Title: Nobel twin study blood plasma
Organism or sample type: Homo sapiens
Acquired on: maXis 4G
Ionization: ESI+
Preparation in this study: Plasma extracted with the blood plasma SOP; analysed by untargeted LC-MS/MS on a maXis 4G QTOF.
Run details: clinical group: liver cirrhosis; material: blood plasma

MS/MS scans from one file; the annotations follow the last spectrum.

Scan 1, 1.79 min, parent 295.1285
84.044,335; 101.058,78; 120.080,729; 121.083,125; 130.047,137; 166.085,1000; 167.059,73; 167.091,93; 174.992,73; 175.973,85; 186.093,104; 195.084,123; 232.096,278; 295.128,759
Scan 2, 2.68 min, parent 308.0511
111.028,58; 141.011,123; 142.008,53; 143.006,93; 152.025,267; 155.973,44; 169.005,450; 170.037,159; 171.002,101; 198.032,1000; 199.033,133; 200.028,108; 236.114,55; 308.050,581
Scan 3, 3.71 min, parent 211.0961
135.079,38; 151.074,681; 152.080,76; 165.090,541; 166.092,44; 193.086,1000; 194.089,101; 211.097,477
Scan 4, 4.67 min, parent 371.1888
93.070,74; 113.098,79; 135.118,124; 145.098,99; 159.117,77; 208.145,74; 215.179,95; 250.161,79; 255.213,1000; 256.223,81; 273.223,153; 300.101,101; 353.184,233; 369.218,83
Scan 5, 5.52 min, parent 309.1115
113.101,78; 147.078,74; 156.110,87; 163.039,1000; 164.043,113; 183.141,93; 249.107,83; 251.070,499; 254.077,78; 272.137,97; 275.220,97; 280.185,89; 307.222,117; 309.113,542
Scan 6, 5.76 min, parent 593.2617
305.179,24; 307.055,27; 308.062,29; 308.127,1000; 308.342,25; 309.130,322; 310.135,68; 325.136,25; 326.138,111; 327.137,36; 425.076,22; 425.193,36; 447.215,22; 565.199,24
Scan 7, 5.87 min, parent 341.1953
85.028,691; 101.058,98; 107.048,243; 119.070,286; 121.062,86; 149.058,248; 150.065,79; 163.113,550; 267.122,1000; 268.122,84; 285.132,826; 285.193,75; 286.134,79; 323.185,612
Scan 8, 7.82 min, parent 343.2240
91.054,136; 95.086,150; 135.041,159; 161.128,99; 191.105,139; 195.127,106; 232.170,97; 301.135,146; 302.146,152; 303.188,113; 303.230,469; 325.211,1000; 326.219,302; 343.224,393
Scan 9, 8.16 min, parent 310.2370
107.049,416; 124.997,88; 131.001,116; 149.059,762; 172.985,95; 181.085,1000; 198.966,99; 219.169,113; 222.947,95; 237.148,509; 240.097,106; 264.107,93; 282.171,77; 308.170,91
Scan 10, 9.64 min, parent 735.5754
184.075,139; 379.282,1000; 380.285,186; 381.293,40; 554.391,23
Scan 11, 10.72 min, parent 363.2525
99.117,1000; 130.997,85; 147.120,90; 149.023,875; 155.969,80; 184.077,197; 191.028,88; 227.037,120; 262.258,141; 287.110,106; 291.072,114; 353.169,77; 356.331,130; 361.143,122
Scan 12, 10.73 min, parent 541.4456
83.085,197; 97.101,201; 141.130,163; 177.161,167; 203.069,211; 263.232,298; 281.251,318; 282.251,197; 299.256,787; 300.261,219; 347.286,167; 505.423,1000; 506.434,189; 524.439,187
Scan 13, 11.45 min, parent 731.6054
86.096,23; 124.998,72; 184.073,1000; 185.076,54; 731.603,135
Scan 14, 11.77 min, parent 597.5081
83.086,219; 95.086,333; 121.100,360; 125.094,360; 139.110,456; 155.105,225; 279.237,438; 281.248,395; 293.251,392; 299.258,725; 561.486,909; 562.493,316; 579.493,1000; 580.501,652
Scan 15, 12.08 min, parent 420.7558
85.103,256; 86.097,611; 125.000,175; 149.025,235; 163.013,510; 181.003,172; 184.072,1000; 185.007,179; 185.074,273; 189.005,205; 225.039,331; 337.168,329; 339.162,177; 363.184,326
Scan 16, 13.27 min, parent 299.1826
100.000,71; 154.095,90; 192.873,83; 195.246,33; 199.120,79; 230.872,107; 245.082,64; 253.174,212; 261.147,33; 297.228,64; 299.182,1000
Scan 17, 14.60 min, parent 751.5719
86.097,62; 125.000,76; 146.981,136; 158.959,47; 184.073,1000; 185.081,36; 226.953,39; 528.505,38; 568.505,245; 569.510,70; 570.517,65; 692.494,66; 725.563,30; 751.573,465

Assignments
1 (295.1285): Tentative: Glutamylphenylalanine (C14H18N2O5, [M+H]+), NC(CCC(=O)NC(Cc1ccccc1)C(=O)O)C(=O)O, or a close isomer.
Peaks:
84.044 C4H6NO+
120.080 C8H10N+ loss of C6H9NO5
166.085 C9H12NO2+ loss of C5H7NO3
232.096 C13H14NO3+ loss of CH5NO2
295.128 precursor
2 (308.0511): Level 3: C15H14ClNO2S | [M+H]+ | Clopidogrel carboxylic acid or isomer | c1cc2c(s1)CCN(C(C(=O)O)c1ccccc1Cl)C2.
Peaks:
141.011 C7H6ClO+ loss of C8H9NOS
152.025 C8H7ClN+ loss of C7H8O2S
169.005 C8H6ClO2+ loss of C7H9NS
170.037 C8H9ClNO+ loss of C7H6OS
198.032 C9H9ClNO2+ loss of C6H6S
308.050 precursor
3 (211.0961): Composition C11H15O4+; not identified further. (p = 1.00).
Peaks:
151.074 C9H11O2+ loss of C2H4O2
165.090 C10H13O2+ loss of CH2O2
193.086 C11H13O3+ loss of H2O
211.097 precursor
4 (371.1888): Composition C19H31O5S+; not identified further.
Peaks:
93.070 C7H9+
159.117 C12H15+
215.179 C16H23+ loss of C3H8O5S
255.213 C16H31S+ loss of C3O5
300.101 C14H20O5S+•
5 (309.1115): Likely formula C19H16O4 ([M+H]+, ion C19H17O4+). (p = 0.97).
Structure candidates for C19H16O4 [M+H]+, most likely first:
Warfarin, CC(=O)CC(c1ccccc1)c1c(O)oc2ccccc2c1=O, p=0.27
4-hydroxy-3-(3-hydroxy-1-phenylbut-3-enyl)chromen-2-one, C=C(O)CC(c1ccccc1)c1c(O)c2ccccc2oc1=O, p=0.12
none of these, p=0.61
Peaks:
163.039 C9H7O3+ loss of C10H10O
251.070 C16H11O3+ loss of C3H6O
309.113 precursor
6 (593.2617): Composition C34H38N2NaO6+; not identified further.
Peaks:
308.127 C19H18NO3+
326.138 C19H20NO4+
7 (341.1953): Likely formula C18H28O6 ([M+H]+, ion C18H29O6+).
Structure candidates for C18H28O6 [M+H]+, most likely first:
CC(C)(C)c1cc(CCC(=O)OCC(CO)(CO)CO)ccc1O (in silico), p=0.21
none of these, p=0.79
Peaks:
85.028 C4H5O2+
101.058 C5H9O2+
107.048 C7H7O+
119.070 C5H11O3+
267.122 C14H19O5+ loss of C4H10O
285.132 C14H21O6+ loss of C4H8
323.185 C18H27O5+ loss of H2O
8 (343.2240): Composition C20H32NaO3+; not identified further. (p = 0.94).
Peaks:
91.054 C7H7+
95.086 C7H11+
135.041 C6H8NaO2+
191.105 C12H15O2+ loss of C8H17NaO
325.211 C20H30NaO2+ loss of H2O
326.219 C20H31NaO2+•
343.224 precursor
9 (310.2370): Composition C18H32NO3+; not identified further.
Peaks:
107.049 C7H7O+
149.059 C9H9O2+ loss of C9H23NO
181.085 C10H13O3+ loss of C8H19N
237.148 C14H21O3+ loss of C4H11N
10 (735.5754): Composition C42H80NaO8+; not identified further. (p = 0.95)
11 (363.2525): Composition C22H35O4+; not identified further. Class: Benzene and substituted derivatives.
Structure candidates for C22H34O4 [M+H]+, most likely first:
Diisoheptyl phthalate, CC(C)CCCCOC(=O)c1ccccc1C(=O)OCCCCC(C)C, p=0.11
Diheptyl phthalate, CCCCCCCOC(=O)c1ccccc1C(=O)OCCCCCCC, p=0.07
bis(3-ethylpentan-3-yl) benzene-1,2-dicarboxylate, CCC(CC)(CC)OC(=O)c1ccccc1C(=O)OC(CC)(CC)CC, p=0.03
none of these, p=0.79
Peaks:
99.117 C7H15+
149.023 C8H5O3+
12 (541.4456): Composition C32H61O6+; not identified further.
Peaks:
83.085 C6H11+
97.101 C7H13+
299.256 C18H35O3+
505.423 C32H57O4+ loss of 2 H2O
13 (731.6054): Composition C41H84N2O6P+; not identified further. (p = 1.00).
Peaks:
124.998 C4HN2O3+
184.073 C5H15NO4P+
731.603 precursor
14 (597.5081): Composition C36H69O6+; not identified further. (p = 0.95).
Peaks:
83.086 C6H11+
95.086 C7H11+
155.105 C9H15O2+
281.248 C18H33O2+
299.258 C18H35O3+
561.486 C36H65O4+ loss of 2 H2O
562.493 C36H66O4+•
579.493 C36H67O5+ loss of H2O
15 (420.7558): Unassigned.
16 (299.1826): Unknown.
17 (751.5719): Composition C41H81N2NaO6P+; not identified further. This ion alone may not settle the call.
Peaks:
86.097 C5H12N+
146.981 C2H5NaO4P+
570.517 C36H69NNaO2+ loss of C5H12NO4P
692.494 C38H72NNaO6P+ loss of C3H9N
751.573 precursor
